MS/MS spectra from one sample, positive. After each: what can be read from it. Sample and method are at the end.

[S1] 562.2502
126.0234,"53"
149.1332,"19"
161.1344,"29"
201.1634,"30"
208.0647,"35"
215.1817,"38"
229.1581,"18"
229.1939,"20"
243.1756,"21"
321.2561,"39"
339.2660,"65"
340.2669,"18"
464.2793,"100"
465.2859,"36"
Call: Level 2: C26H45NO9S2 | [M+H-H2O]+ | CC(CCC(=O)NCCS(=O)(=O)O)C1CCC2C3CCC4CC(OS(=O)(=O)O)CCC4(C)C3CC(O)C12C. RT 235 s.
Peaks:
465.2859 = C26H41O7+ (loss of H3NOS2)
339.2660 = C24H35O+
321.2561 = C24H33+
229.1939 = C17H25+
229.1581 = C16H21O+
215.1817 = C13H27S+
208.0647 = C7H14NO4S+
201.1634 = C15H21+
161.1344 = C9H21S+
149.1332 = C11H17+

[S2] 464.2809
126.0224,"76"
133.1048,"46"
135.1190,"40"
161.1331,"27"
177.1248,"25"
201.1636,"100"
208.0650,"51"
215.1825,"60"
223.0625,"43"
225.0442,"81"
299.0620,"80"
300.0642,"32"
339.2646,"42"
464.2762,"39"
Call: [M+H-2H2O]+ of C26H45NO6S: Taurochenodeoxycholic acid, CC(CCC(=O)NCCS(=O)(=O)O)C1CCC2C3C(O)CC4CC(O)CCC4(C)C3CCC12C, or an isomer much like it. Class: Steroids and steroid derivatives. RT 283 s.
Peaks:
215.1825 = C13H27S+
208.0650 = C7H14NO4S+
201.1636 = C15H21+
161.1331 = C12H17+
133.1048 = C7H17S+
126.0224 = C2H8NO3S+
Structure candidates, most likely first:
Taurochenodeoxycholic acid, CC(CCC(=O)NCCS(=O)(=O)O)C1CCC2C3C(O)CC4CC(O)CCC4(C)C3CCC12C as [M+H-2H2O]+ (0.48)
CC(CCC(=O)NCCS(=O)(=O)O)C1CCC2C3CC=C4CC(O)CCC4(C)C3CCC12C as [M+H-H2O]+ (0.14)
Taurodeoxycholic acid, CC(CCC(=O)NCCS(=O)(=O)O)C1CCC2C3CCC4CC(O)CCC4(C)C3CC(O)C12C as [M+H-2H2O]+ (0.07)
other (0.31)

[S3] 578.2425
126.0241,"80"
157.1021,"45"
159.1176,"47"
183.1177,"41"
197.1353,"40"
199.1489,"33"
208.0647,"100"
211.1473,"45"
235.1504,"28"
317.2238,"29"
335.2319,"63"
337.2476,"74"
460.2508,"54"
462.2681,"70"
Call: The ion is C26H44NO9S2+. Class: Steroids and steroid derivatives. RT 189 s.
Peaks:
317.2238 = C24H29+
235.1504 = C15H23S+
211.1473 = C16H19+
208.0647 = C7H14NO4S+
199.1489 = C15H19+
197.1353 = C12H21S+
183.1177 = C14H15+
159.1176 = C12H15+
157.1021 = C12H13+
Structure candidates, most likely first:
CC(CCC(=O)NCCS(=O)(=O)O)C1CCC2C3C(O)C=C4CC(OS(=O)(=O)O)CCC4(C)C3CCC12C as [M+H]+ (0.06)
3-Sulfocholyltaurine, CC(CCC(=O)NCCS(=O)(=O)O)C1CCC2C3C(O)CC4CC(OS(=O)(=O)O)CCC4(C)C3CC(O)C12C as [M+H-H2O]+ (0.04)
other (0.90)

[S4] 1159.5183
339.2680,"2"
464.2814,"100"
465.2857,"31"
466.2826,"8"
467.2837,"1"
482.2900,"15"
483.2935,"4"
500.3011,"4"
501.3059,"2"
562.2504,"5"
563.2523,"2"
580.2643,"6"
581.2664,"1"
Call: C26H45NO9S2, [2M+H]+: CC(CCC(=O)NCCS(=O)(=O)O)C1CCC2C3CCC4CC(OS(=O)(=O)O)CCC4(C)C3CC(O)C12C or an isomer (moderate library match). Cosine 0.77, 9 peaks. RT 240 s.

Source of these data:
Source given for the study: animalia
Acquired on: maXis
Preparation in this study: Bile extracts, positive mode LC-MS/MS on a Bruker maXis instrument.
Material: bile
Method: positive mode LC-MS/MS, maXis
Title: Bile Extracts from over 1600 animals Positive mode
Keywords: Bile Acids, Animals, Bile Salts
